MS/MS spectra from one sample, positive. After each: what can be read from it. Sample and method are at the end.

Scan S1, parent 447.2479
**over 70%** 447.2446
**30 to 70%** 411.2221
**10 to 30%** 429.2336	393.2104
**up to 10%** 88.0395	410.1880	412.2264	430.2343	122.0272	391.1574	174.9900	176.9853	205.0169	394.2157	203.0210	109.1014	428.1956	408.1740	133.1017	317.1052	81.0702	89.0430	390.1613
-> Not annotated. tR 5.0 min.

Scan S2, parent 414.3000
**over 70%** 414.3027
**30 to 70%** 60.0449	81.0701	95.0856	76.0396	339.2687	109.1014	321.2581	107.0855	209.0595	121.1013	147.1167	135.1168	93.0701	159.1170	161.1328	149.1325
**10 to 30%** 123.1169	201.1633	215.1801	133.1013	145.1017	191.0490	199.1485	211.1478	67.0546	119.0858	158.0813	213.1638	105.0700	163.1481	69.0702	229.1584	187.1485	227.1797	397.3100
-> Composition C26H40NO3+; not identified further. Likely class: Steroids and steroid derivatives. Estimated probability 1.00. tR 5.1 min.
Fragment ions: 414.3027 precursor; 339.2687 C24H35O+ (loss of C2H5NO2); 321.2581 C24H33+ (loss of C2H7NO3); 229.1584 C16H21O+ (loss of C10H19NO2); 227.1797 C17H23+ (loss of C9H17NO3); 215.1801 C16H23+ (loss of C10H17NO3); 213.1638 C16H21+; 211.1478 C16H19+; 209.0595 C14H9O2+; 201.1633 C15H21+; 199.1485 C15H19+; 187.1485 C14H19+; 163.1481 C12H19+; 161.1328 C12H17+; 159.1170 C12H15+; 158.0813 C7H12NO3+; 149.1325 C11H17+; 147.1167 C11H15+; 145.1017 C11H13+; 135.1168 C10H15+; 133.1013 C10H13+; 123.1169 C9H15+; 121.1013 C9H13+; 119.0858 C9H11+; 109.1014 C8H13+; 107.0855 C8H11+; 105.0700 C8H9+; 95.0856 C7H11+; 93.0701 C7H9+; 81.0701 C6H9+; 76.0396 C2H6NO2+; 69.0702 C5H9+; 67.0546 C5H7+; 60.0449 C2H6NO+

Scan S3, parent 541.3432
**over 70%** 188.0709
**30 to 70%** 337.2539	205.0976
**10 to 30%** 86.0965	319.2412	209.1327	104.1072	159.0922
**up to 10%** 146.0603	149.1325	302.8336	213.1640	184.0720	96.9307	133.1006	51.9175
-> Composition C35H45N2O3+; not identified further. This ion alone may not settle the call. Estimated probability 0.92. tR 5.2 min.
Fragment ions: 337.2539 C24H33O+; 319.2412 C24H31+; 213.1640 C16H21+; 209.1327 C16H17+; 205.0976 C11H13N2O2+; 188.0709 C11H10NO2+; 159.0922 C10H11N2+; 149.1325 C11H17+; 146.0603 C9H8NO+; 133.1006 C10H13+; 104.1072 C5H14NO+; 86.0965 C5H12N+

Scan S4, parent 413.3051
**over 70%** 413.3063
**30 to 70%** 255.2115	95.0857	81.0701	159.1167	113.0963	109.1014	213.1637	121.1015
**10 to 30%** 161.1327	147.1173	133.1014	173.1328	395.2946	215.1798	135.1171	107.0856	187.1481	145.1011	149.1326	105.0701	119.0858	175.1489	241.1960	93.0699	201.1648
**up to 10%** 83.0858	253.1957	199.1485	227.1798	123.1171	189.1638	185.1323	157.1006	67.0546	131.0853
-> Level 3: related to the [M+H-2H2O]+ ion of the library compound, CC(C=CC(=O)O)C1CCC2C3C(O)CC4CC(O)CCC4(C)C3CCC12C, with +C3H6O (+58.0419 Da). Ion formula C27H41O3+. Treat the relationship as a lead only. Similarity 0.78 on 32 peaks. tR 5.3 min.
Fragment ions: 413.3063 precursor; 395.2946 C27H39O2+ (loss of H2O); 255.2115 C19H27+ (loss of C8H14O3); 253.1957 C19H25+ (loss of C8H16O3); 241.1960 C18H25+ (loss of C9H16O3); 227.1798 C17H23+ (loss of C10H18O3); 215.1798 C16H23+ (loss of C11H18O3); 213.1637 C16H21+; 201.1648 C15H21+; 199.1485 C15H19+; 189.1638 C14H21+; 187.1481 C14H19+; 185.1323 C14H17+; 175.1489 C13H19+; 173.1328 C13H17+; 161.1327 C12H17+; 159.1167 C12H15+; 157.1006 C12H13+; 149.1326 C11H17+; 147.1173 C11H15+; 145.1011 C11H13+; 135.1171 C10H15+; 133.1014 C10H13+; 131.0853 C10H11+; 121.1015 C9H13+; 119.0858 C9H11+; 109.1014 C8H13+; 107.0856 C8H11+; 105.0701 C8H9+; 95.0857 C7H11+

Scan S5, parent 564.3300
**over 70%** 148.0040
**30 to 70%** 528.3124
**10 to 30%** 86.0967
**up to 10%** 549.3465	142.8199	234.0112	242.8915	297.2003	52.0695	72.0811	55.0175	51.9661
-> Likely formula C29H51NO6S ([M+Na]+, ion C29H51NNaO6S+). Likely class: Steroids and steroid derivatives. Estimated probability 0.94. tR 5.4 min.
Chance of each structure for C29H51NO6S [M+Na]+: 3alpha,7alpha-dihydroxy-5beta-cholestan-26-oyl taurine, CC(CCCC(C)C1CCC2C3C(O)CC4CC(O)CCC4(C)C3CCC12C)C(=O)NCCS(=O)(=O)O, p=0.10; CC(CCCC(C)C1CCC2C3CCC4CC(O)CCC4(C)C3CC(O)C12C)C(=O)NCCS(=O)(=O)O (in silico), p=0.03; other, p=0.87
Fragment ions: 86.0967 C5H12N+; 72.0811 C4H10N+; 55.0175 C3H3O+

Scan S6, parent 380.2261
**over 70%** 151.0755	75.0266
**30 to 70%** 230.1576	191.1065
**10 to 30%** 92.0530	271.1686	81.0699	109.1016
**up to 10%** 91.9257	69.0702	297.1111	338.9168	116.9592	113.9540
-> Likely formula C21H33NO3S ([M+H]+, ion C21H34NO3S+). Likely class: Benzopyrans. Estimated probability 0.95. tR 5.4 min.
Chance of each structure for C21H33NO3S [M+H]+: CSCCNC(=O)C(C)CCCC1(C)CCc2cc(O)c(C)c(C)c2O1 (in silico), p=0.21; other, p=0.79
Fragment ions: 271.1686 C18H23O2+ (loss of C3H11NOS); 230.1576 C12H24NOS+ (loss of C9H10O2); 191.1065 C12H15O2+ (loss of C9H19NOS); 151.0755 C9H11O2+; 109.1016 C8H13+; 92.0530 C3H10NS+; 81.0699 C6H9+; 75.0266 C3H7S+; 69.0702 C5H9+

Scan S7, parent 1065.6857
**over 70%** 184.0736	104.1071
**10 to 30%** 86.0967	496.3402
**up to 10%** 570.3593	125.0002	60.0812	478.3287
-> [2M+Na]+ of LPC 18:1, C26H52NO7P. This ion alone may not settle the call. Estimated probability 0.91. tR 6.2 min.
Fragment ions: 104.1071 C5H14NO+; 86.0967 C5H12N+; 60.0812 C3H10N+

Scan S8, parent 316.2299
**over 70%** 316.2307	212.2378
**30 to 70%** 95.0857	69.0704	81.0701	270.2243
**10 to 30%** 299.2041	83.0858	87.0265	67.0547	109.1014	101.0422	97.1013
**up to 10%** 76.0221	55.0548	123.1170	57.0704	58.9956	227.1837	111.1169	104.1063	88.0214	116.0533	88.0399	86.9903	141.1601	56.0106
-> Likely formula C17H33NO2S ([M+H]+, ion C17H34NO2S+). Estimated probability 0.97. tR 6.4 min.
Chance of each structure for C17H33NO2S [M+H]+: 2-tridecyl-1,3-thiazolidine-4-carboxylic acid, CCCCCCCCCCCCCC1NC(C(=O)O)CS1, p=0.42; other, p=0.58
Fragment ions: 316.2307 precursor; 299.2041 C17H31O2S+ (loss of NH3); 270.2243 C16H32NS+ (loss of CH2O2); 227.1837 C14H27S+ (loss of C3H7NO2); 212.2378 C14H30N+ (loss of C3H4O2S); 123.1170 C9H15+ (loss of C8H19NO2S); 116.0533 C5H10NS+; 111.1169 C8H15+; 109.1014 C8H13+; 104.1063 C5H14NO+; 101.0422 C5H9S+; 97.1013 C7H13+; 95.0857 C7H11+; 88.0399 C3H6NO2+; 88.0214 C3H6NS+; 87.0265 C4H7S+; 86.9903 C3H3OS+; 83.0858 C6H11+; 81.0701 C6H9+; 76.0221 C2H6NS+; 69.0704 C5H9+; 67.0547 C5H7+; 58.9956 C2H3S+; 57.0704 C4H9+; 55.0548 C4H7+

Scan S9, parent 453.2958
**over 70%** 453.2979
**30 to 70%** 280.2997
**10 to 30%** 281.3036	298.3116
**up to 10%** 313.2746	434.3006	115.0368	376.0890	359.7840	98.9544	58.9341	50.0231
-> Not annotated. tR 6.6 min.

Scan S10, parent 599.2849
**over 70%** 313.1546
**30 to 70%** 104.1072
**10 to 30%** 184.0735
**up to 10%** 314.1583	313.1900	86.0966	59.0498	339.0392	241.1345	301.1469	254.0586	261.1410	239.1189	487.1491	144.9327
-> No confident match or formula. tR 6.8 min.

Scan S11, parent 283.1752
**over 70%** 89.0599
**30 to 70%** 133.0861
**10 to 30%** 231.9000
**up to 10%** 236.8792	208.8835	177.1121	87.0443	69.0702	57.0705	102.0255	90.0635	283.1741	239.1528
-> C12H26O7, [M+H]+: Hexaethylene glycol or an isomer (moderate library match). OCCOCCOCCOCCOCCOCCO. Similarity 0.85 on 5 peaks. tR 7.4 min.
Fragment ions: 283.1741 precursor; 177.1121 C8H17O4+ (loss of C4H10O3); 133.0861 C6H13O3+ (loss of C6H14O4); 89.0599 C4H9O2+ (loss of C8H18O5); 87.0443 C4H7O2+ (loss of C8H20O5)

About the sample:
Organism or sample type: Mus musculus
Mass spectrometer: Q Exactive
Study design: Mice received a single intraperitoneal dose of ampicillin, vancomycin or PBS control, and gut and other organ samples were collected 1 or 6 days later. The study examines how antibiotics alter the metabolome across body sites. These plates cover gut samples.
Material: jejunum
Extract: methanol-water (1:1)
Method: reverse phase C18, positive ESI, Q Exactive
Project: ABX 3D Mouse Plates 1-16
